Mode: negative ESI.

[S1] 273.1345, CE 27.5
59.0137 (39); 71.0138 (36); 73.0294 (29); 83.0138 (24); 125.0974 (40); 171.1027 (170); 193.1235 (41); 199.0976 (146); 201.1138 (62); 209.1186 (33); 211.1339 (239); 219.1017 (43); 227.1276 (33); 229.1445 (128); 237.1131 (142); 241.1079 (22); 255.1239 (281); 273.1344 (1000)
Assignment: Ion formula C13H21O6-; adduct and structure open. Estimated probability 1.00.
Assigned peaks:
273.1344 = C13H21O6- (precursor)
255.1239 = C13H19O5- (loss of H2O)
241.1079 = C12H17O5- (loss of CH4O)
237.1131 = C13H17O4- (loss of 2 H2O)
229.1445 = C12H21O4- (loss of CO2)
211.1339 = C12H19O3- (loss of CH2O3)
209.1186 = C12H17O3- (loss of CH2O2 + H2O)
201.1138 = C10H17O4- (loss of C3H4O2)
199.0976 = C10H15O4- (loss of C3H6O2)
193.1235 = C12H17O2- (loss of CH4O4)
171.1027 = C9H15O3- (loss of C4H6O3)
125.0974 = C8H13O- (loss of C5H8O5)
83.0138 = C4H3O2- (loss of C9H18O4)
73.0294 = C3H5O2-
71.0138 = C3H3O2-
59.0137 = C2H3O2-

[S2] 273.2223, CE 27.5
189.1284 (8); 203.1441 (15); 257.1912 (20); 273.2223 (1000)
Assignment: C19H29O-; most likely C19H30O as [M-H]-. No structure assigned. Estimated probability 0.92.
Assigned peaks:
273.2223 = C19H29O- (precursor)
257.1912 = C18H25O- (loss of CH4)
203.1441 = C14H19O- (loss of C5H10)
189.1284 = C13H17O- (loss of C6H12)

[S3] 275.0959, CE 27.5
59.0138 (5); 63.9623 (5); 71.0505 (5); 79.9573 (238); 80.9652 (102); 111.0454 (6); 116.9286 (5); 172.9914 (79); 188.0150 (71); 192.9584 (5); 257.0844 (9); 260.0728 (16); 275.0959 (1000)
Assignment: C12H19O5S-; most likely C12H20O5S as [M-H]-. No structure assigned. Estimated probability 0.99.
Assigned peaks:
275.0959 = C12H19O5S- (precursor)
188.0150 = C7H8O4S-•
172.9914 = C6H5O4S- (loss of C6H14O)
80.9652 = HO3S- (loss of C12H18O2)

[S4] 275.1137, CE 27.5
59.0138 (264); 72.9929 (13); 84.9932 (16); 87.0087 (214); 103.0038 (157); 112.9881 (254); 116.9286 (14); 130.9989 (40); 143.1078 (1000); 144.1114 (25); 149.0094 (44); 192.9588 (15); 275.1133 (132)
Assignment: C12H19O7-; most likely C12H20O7 as [M-H]-. No structure assigned. Estimated probability 0.99.
Ranked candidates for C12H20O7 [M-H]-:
2,3-dihydroxy-4-octanoyloxy-4-oxobutanoic acid, CCCCCCCC(=O)OC(=O)C(O)C(O)C(=O)O 0.36
2-hydroxy-3-octanoyloxybutanedioic acid, CCCCCCCC(=O)OC(C(=O)O)C(O)C(=O)O (in silico) 0.08
not listed 0.56
Assigned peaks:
275.1133 = C12H19O7- (precursor)
149.0094 = C4H5O6- (loss of C8H14O)
143.1078 = C8H15O2- (loss of C4H4O5)
130.9989 = C4H3O5- (loss of C8H16O2)
112.9881 = C4HO4- (loss of C8H18O3)
103.0038 = C3H3O4- (loss of C9H16O3)
87.0087 = C3H3O3- (loss of C9H16O4)
59.0138 = C2H3O2-

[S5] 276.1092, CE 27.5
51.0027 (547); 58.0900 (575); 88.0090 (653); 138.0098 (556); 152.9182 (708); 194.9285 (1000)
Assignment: No annotation.

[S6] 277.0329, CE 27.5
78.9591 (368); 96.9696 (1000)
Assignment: C6H14O10P-; most likely C6H15O10P as [M-H]-. No structure assigned. Estimated probability 0.98.
Ranked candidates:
O=P(O)(O)OC(O)C(O)C(O)C(O)C(O)CO as [M-H]- 0.29
Xylitol 5-phosphate, O=P(O)(O)OCC(O)C(O)C(O)CO as [M+HCOO]- 0.16
O=P(O)(O)OCC(O)C(O)C(O)C(O)C(O)O as [M-H]- (in silico) 0.03
not listed 0.52
Assigned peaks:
96.9696 = H2O4P- (loss of C6H12O6)
78.9591 = O3P- (loss of C6H14O7)

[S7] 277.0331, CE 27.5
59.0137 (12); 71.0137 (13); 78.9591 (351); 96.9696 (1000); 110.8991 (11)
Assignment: C6H14O10P-; most likely C6H15O10P as [M-H]-. No structure assigned. Estimated probability 0.98.
Ranked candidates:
O=P(O)(O)OC(O)C(O)C(O)C(O)C(O)CO as [M-H]- 0.29
Xylitol 5-phosphate, O=P(O)(O)OCC(O)C(O)C(O)CO as [M+HCOO]- 0.16
O=P(O)(O)OCC(O)C(O)C(O)C(O)C(O)O as [M-H]- (in silico) 0.03
not listed 0.52
Assigned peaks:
96.9696 = H2O4P- (loss of C6H12O6)
78.9591 = O3P- (loss of C6H14O7)

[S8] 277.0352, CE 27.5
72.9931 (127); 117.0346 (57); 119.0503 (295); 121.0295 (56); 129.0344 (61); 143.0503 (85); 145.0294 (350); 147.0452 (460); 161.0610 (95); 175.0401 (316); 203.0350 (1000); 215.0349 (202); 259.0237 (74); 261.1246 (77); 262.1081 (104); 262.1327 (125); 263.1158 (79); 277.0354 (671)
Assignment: C13H9O7-; most likely C13H10O7 as [M-H]-. No structure assigned. Estimated probability 0.97.
Assigned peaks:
277.0354 = C13H9O7- (precursor)
215.0349 = C12H7O4- (loss of CH2O3)
203.0350 = C11H7O4- (loss of C2H2O3)
175.0401 = C10H7O3- (loss of C3H2O4)
161.0610 = C10H9O2- (loss of C3O5)
147.0452 = C9H7O2- (loss of C4H2O5)
145.0294 = C9H5O2- (loss of C4H4O5)
143.0503 = C10H7O- (loss of C3H2O6)
129.0344 = C9H5O- (loss of C4H4O6)
121.0295 = C7H5O2- (loss of C6H4O5)
117.0346 = C8H5O- (loss of C5H4O6)
72.9931 = C2HO3-

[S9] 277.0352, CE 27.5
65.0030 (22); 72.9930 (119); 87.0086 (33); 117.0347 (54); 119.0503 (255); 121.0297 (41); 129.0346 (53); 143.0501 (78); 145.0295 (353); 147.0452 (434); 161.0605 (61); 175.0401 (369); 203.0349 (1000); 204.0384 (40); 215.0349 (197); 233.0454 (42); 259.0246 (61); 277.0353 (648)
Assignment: C13H9O7-; most likely C13H10O7 as [M-H]-. No structure assigned. Estimated probability 0.99.
Assigned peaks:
277.0353 = C13H9O7- (precursor)
259.0246 = C13H7O6- (loss of H2O)
233.0454 = C12H9O5- (loss of CO2)
215.0349 = C12H7O4- (loss of CH2O3)
203.0349 = C11H7O4- (loss of C2H2O3)
175.0401 = C10H7O3- (loss of C3H2O4)
161.0605 = C10H9O2- (loss of C3O5)
147.0452 = C9H7O2- (loss of C4H2O5)
145.0295 = C9H5O2- (loss of C4H4O5)
143.0501 = C10H7O- (loss of C3H2O6)
129.0346 = C9H5O- (loss of C4H4O6)
121.0297 = C7H5O2- (loss of C6H4O5)
117.0347 = C8H5O- (loss of C5H4O6)
72.9930 = C2HO3-

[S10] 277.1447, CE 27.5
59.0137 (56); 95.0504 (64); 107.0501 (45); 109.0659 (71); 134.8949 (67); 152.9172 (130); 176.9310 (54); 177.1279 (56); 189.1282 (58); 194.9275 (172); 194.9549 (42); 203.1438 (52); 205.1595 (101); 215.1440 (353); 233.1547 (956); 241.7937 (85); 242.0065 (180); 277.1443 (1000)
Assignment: C16H21O4-; most likely C16H22O4 as [M-H]-. No structure assigned. Estimated probability 0.93.
Assigned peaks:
277.1443 = C16H21O4- (precursor)
233.1547 = C15H21O2- (loss of CO2)
215.1440 = C15H19O- (loss of CH2O3)
205.1595 = C14H21O- (loss of C2O3)
203.1438 = C14H19O- (loss of C2H2O3)
189.1282 = C13H17O- (loss of C3H4O3)
177.1279 = C12H17O- (loss of C4H4O3)
109.0659 = C7H9O- (loss of C9H12O3)
107.0501 = C7H7O- (loss of C9H14O3)
95.0504 = C6H7O- (loss of C10H14O3)
59.0137 = C2H3O2-

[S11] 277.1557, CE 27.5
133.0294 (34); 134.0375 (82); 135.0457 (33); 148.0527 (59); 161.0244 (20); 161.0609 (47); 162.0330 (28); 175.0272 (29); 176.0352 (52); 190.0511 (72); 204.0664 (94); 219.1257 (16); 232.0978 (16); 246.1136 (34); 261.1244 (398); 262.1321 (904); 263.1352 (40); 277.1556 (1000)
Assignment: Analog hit: Feruloylputrescine | COc1cc(C=CC(=O)NCCCCN)ccc1O | [M-H]- | delta +14.0157 | +CH2. So [M-H]- of C15H22N2O3. Reads as one more CH2 (methylated form or homolog).
Assigned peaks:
277.1556 = C15H21N2O3- (precursor)
262.1321 = C14H18N2O3-•
261.1244 = C14H17N2O3- (loss of CH4)
204.0664 = C11H10NO3- (loss of C4H11N)
190.0511 = C10H8NO3- (loss of C5H13N)
176.0352 = C9H6NO3- (loss of C6H15N)
161.0609 = C10H9O2- (loss of C5H12N2O)
161.0244 = C9H5O3- (loss of C6H16N2)
135.0457 = C8H7O2- (loss of C7H14N2O)
133.0294 = C8H5O2- (loss of C7H16N2O)

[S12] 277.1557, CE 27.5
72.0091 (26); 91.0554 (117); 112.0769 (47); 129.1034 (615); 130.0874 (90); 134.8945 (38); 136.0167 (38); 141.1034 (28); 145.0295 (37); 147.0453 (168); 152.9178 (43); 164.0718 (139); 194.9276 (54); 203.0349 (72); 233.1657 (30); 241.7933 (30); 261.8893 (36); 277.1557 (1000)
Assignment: Ion formula C15H21N2O3-; adduct and structure open. Estimated probability 1.00.
Assigned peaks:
277.1557 = C15H21N2O3- (precursor)
233.1657 = C14H21N2O- (loss of CO2)
164.0718 = C9H10NO2- (loss of C6H11NO)
147.0453 = C9H7O2- (loss of C6H14N2O)
145.0295 = C9H5O2- (loss of C6H16N2O)
141.1034 = C7H13N2O- (loss of C8H8O2)
130.0874 = C6H12NO2- (loss of C9H9NO)
129.1034 = C6H13N2O- (loss of C9H8O2)
112.0769 = C6H10NO- (loss of C9H11NO2)
91.0554 = C7H7- (loss of C8H14N2O3)
72.0091 = C2H2NO2-

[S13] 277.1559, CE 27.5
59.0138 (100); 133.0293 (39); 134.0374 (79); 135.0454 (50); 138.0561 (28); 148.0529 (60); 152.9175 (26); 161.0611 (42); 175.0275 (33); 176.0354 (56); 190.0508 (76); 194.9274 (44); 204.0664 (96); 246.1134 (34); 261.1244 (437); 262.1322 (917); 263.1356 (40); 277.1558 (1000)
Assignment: Level 3: related to the [M-H]- ion of Feruloylputrescine, COc1cc(C=CC(=O)NCCCCN)ccc1O, with +CH2 (+14.0157 Da). So [M-H]- of C15H22N2O3. Suggests one more CH2 (methylated form or homolog). Treat the relationship as a lead only.
Assigned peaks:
277.1558 = C15H21N2O3- (precursor)
262.1322 = C14H18N2O3-•
261.1244 = C14H17N2O3- (loss of CH4)
204.0664 = C11H10NO3- (loss of C4H11N)
190.0508 = C10H8NO3- (loss of C5H13N)
176.0354 = C9H6NO3- (loss of C6H15N)
161.0611 = C10H9O2- (loss of C5H12N2O)
135.0454 = C8H7O2- (loss of C7H14N2O)
133.0293 = C8H5O2- (loss of C7H16N2O)

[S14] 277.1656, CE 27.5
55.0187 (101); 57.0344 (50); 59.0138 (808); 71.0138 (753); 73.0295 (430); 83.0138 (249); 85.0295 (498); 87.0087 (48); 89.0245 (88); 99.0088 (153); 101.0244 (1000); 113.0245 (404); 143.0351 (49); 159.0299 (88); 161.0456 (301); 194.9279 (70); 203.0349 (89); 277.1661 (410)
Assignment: C13H25O6-; most likely C13H26O6 as [M-H]-. No structure assigned. Estimated probability 0.99.
Assigned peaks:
277.1661 = C13H25O6- (precursor)
161.0456 = C6H9O5- (loss of C7H16O)
143.0351 = C6H7O4- (loss of C7H18O2)
113.0245 = C5H5O3- (loss of C8H20O3)
101.0244 = C4H5O3- (loss of C9H20O3)
99.0088 = C4H3O3- (loss of C9H22O3)
89.0245 = C3H5O3- (loss of C10H20O3)
87.0087 = C3H3O3- (loss of C10H22O3)
85.0295 = C4H5O2- (loss of C9H20O4)
83.0138 = C4H3O2- (loss of C9H22O4)
73.0295 = C3H5O2-
71.0138 = C3H3O2-
59.0138 = C2H3O2-
57.0344 = C3H5O-
55.0187 = C3H3O-

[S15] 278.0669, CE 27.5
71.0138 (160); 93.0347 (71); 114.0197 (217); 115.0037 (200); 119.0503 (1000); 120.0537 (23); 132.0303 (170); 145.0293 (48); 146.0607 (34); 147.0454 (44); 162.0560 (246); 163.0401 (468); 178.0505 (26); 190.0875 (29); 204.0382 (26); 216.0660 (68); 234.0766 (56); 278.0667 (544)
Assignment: Ion formula C13H12NO6-; adduct and structure open. Estimated probability 1.00.
Assigned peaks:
278.0667 = C13H12NO6- (precursor)
234.0766 = C12H12NO4- (loss of CO2)
216.0660 = C12H10NO3- (loss of CH2O3)
163.0401 = C9H7O3- (loss of C4H5NO3)
162.0560 = C9H8NO2- (loss of C4H4O4)
147.0454 = C9H7O2- (loss of C4H5NO4)
145.0293 = C9H5O2- (loss of C4H7NO4)
132.0303 = C4H6NO4- (loss of C9H6O2)
119.0503 = C8H7O- (loss of C5H5NO5)
115.0037 = C4H3O4- (loss of C9H9NO2)
114.0197 = C4H4NO3- (loss of C9H8O3)
93.0347 = C6H5O- (loss of C7H7NO5)
71.0138 = C3H3O2-

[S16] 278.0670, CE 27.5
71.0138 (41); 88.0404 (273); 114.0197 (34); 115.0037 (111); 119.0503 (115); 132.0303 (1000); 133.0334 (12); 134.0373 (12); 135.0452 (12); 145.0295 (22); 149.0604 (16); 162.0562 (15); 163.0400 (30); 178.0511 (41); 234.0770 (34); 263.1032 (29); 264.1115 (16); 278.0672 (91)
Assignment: C13H12NO6-; most likely C13H13NO6 as [M-H]-. No structure assigned. Likely class: Carboxylic acids and derivatives. Estimated probability 1.00.
Ranked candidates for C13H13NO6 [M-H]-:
N-Coumaroyl-aspartic acid, O=C(O)CC(NC(=O)C=Cc1ccc(O)cc1)C(=O)O 0.48
not listed 0.52
Assigned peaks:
278.0672 = C13H12NO6- (precursor)
178.0511 = C9H8NO3- (loss of C4H4O3)
132.0303 = C4H6NO4- (loss of C9H6O2)
119.0503 = C8H7O- (loss of C5H5NO5)
115.0037 = C4H3O4- (loss of C9H9NO2)
88.0404 = C3H6NO2- (loss of C10H6O4)
71.0138 = C3H3O2-

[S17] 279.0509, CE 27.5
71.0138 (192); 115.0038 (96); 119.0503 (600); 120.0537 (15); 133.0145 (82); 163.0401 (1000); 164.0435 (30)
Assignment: C13H11O7-; most likely C13H12O7 as [M-H]-. No structure assigned. Estimated probability 1.00.
Ranked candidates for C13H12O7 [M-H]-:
2-(p-coumaroyl)malic acid, O=C(O)CC(OC(=O)C=Cc1ccc(O)cc1)C(=O)O 0.45
not listed 0.55
Assigned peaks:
163.0401 = C9H7O3- (loss of C4H4O4)
133.0145 = C4H5O5- (loss of C9H6O2)
119.0503 = C8H7O- (loss of C5H4O6)
115.0038 = C4H3O4- (loss of C9H8O3)
71.0138 = C3H3O2-

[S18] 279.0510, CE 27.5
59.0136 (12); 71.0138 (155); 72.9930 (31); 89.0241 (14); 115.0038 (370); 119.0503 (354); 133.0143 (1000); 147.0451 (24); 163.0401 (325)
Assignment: Ion formula C13H11O7-; adduct and structure open. Estimated probability 1.00.
Assigned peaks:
163.0401 = C9H7O3- (loss of C4H4O4)
133.0143 = C4H5O5- (loss of C9H6O2)
119.0503 = C8H7O- (loss of C5H4O6)
115.0038 = C4H3O4- (loss of C9H8O3)
71.0138 = C3H3O2-

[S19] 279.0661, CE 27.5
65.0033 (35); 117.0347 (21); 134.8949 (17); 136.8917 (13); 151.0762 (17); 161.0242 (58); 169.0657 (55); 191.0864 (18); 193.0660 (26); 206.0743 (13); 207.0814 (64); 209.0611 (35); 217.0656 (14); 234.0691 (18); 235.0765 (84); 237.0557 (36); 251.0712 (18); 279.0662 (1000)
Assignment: C17H11O4-; most likely C17H12O4 as [M-H]-. No structure assigned. Estimated probability 0.99.
Assigned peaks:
279.0662 = C17H11O4- (precursor)
251.0712 = C16H11O3- (loss of CO)
237.0557 = C15H9O3- (loss of C2H2O)
235.0765 = C16H11O2- (loss of CO2)
234.0691 = C16H10O2-•
217.0656 = C16H9O- (loss of CH2O3)
209.0611 = C14H9O2- (loss of C3H2O2)
207.0814 = C15H11O- (loss of C2O3)
206.0743 = C15H10O-•
193.0660 = C14H9O- (loss of C3H2O3)
191.0864 = C15H11- (loss of C2O4)
161.0242 = C9H5O3- (loss of C8H6O)
117.0347 = C8H5O- (loss of C9H6O3)
65.0033 = C4HO-

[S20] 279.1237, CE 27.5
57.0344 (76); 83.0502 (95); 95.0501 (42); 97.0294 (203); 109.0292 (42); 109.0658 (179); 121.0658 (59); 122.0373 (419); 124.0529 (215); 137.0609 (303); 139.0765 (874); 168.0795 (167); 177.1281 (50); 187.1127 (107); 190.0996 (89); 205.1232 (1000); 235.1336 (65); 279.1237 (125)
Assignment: C15H19O5-; most likely C15H20O5 as [M-H]-. No structure assigned. Estimated probability 0.99.
Ranked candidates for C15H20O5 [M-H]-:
Phaseic acid, CC(C=CC1(O)C2(C)COC1(C)CC(=O)C2)=CC(=O)O 0.27
CC(C=CC12OCC1(O)CC(=O)CC2(C)C)=CC(=O)O 0.04
not listed 0.69
Assigned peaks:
279.1237 = C15H19O5- (precursor)
235.1336 = C14H19O3- (loss of CO2)
205.1232 = C13H17O2- (loss of C2H2O3)
187.1127 = C13H15O- (loss of C2H4O4)
177.1281 = C12H17O- (loss of C3H2O4)
168.0795 = C9H12O3-•
139.0765 = C8H11O2- (loss of C7H8O3)
137.0609 = C8H9O2- (loss of C7H10O3)
124.0529 = C7H8O2-•
122.0373 = C7H6O2-•
121.0658 = C8H9O- (loss of C7H10O4)
109.0658 = C7H9O- (loss of C8H10O4)
109.0292 = C6H5O2- (loss of C9H14O3)
97.0294 = C5H5O2- (loss of C10H14O3)
95.0501 = C6H7O- (loss of C9H12O4)
83.0502 = C5H7O- (loss of C10H12O4)
57.0344 = C3H5O-

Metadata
Study organism: Sagittaria trifolia
Instrument: Q Exactive
Data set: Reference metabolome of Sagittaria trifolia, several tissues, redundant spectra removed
